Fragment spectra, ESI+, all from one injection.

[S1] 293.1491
293.1490 100 precursor
275.1391 21 C15H19N2O3+ (loss of H2O)
275.1027 16
163.0866 11 C9H11N2O+
247.1075 7 C13H15N2O3+ (loss of C2H6O)
220.9064 6
247.1445 6 C14H19N2O2+ (loss of CH2O2)
249.1227 4
276.0860 4
261.1228 4
248.1276 4 C14H18NO3+ (loss of CH3NO)
276.1224 4
248.0912 3 C13H14NO4+ (loss of C2H7N)
114.0913 3 C6H12NO+
233.0917 3 C12H13N2O3+ (loss of C3H8O)
231.1119 3
203.1174 3 C12H15N2O+ (loss of C3H6O3)
204.1018 2 C12H14NO2+ (loss of C3H7NO2)
84.0813 2 C5H10N+
231.1489 2 C14H19N2O+ (loss of CH2O3)
229.0967 2 C13H13N2O2+ (loss of C2H8O2)
220.9215 2
220.9328 2
173.0958 2 C12H13O+
99.0445 2 C5H7O2+
249.1595 2 C14H21N2O2+ (loss of CO2)
201.0910 2 C13H13O2+ (loss of C2H8N2O2)
220.9425 2
161.0961 2 C11H13O+
230.0810 2 C13H12NO3+ (loss of C2H9NO)
147.0805 2 C10H11O+
275.1651 2
265.1544 2 C14H21N2O3+ (loss of CO)
232.0964 2 C13H14NO3+ (loss of C2H7NO)
233.1279 2 C13H17N2O2+ (loss of C2H4O2)
162.0911 2 C10H12NO+
Composition C15H21N2O4+; not identified further. Estimated probability 0.96. tR 2.6 min.

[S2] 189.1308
127.1119 100 C8H15O+ (loss of C2H6S)
189.1307 72 precursor
99.0809 57 C6H11O+ (loss of C4H10S)
71.0862 49 C5H11+
161.0963 4
129.1466 3
143.0854 2
97.1016 2
67.0549 2
Likely formula C10H21OS ([M]+, ion C10H21OS+). Estimated probability 0.93. tR 2.7 min.
Chance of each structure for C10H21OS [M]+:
  CCCCCC(=O)CC[S+](C)C (in silico) 22%
  none of these 78%

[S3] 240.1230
240.1229 100 precursor
222.1125 30 C12H16NO3+ (loss of H2O)
176.1070 17 C11H14NO+ (loss of CH2O2 + H2O)
194.1176 15 C11H16NO2+ (loss of CH2O2)
84.0813 13 C5H10N+
222.0756 12
222.1485 10
194.0810 6 C10H12NO3+ (loss of C2H6O)
150.0912 4 C9H12NO+ (loss of C3H6O3)
194.1539 4
222.1325 4
204.1020 3 C12H14NO2+ (loss of 2 H2O)
70.0658 3 C4H8N+
180.1022 3 C10H14NO2+ (loss of C2H4O2)
180.0657 3 C9H10NO3+ (loss of C3H8O)
180.0846 3
166.0861 3 C9H12NO2+ (loss of C3H6O2)
152.1070 3 C9H14NO+ (loss of C3H4O3)
111.1168 3 C8H15+
212.1283 2 C11H18NO3+ (loss of CO)
208.1435 2
162.0907 2 C10H12NO+ (loss of C2H6O3)
178.1227 2 C11H16NO+ (loss of CH2O3)
195.1124 2
204.0654 2
138.0549 2 C7H8NO2+
176.0703 2 C10H10NO2+ (loss of C2H8O2)
195.1222 2
81.0703 2 C6H9+
85.0653 2 C5H9O+
151.0748 2 C9H11O2+ (loss of C3H7NO2)
152.0708 2 C8H10NO2+ (loss of C4H8O2)
136.0757 2 C8H10NO+
162.0549 2 C9H8NO2+ (loss of C3H10O2)
122.0602 2 C7H8NO+
208.0960 2
Likely formula C12H17NO4 ([M+H]+, ion C12H18NO4+). Estimated probability 0.84. tR 2.6 min.

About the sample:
Organism listed for the study: Synechococcus and Environmental
Acquired on: Q-Exactive HF
Study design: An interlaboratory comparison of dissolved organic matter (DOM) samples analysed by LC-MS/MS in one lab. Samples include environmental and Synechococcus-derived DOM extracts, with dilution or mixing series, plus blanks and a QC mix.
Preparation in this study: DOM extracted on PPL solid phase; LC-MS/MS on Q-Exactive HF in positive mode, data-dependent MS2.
Method: Q-Exactive HF, positive mode, MS2
Study: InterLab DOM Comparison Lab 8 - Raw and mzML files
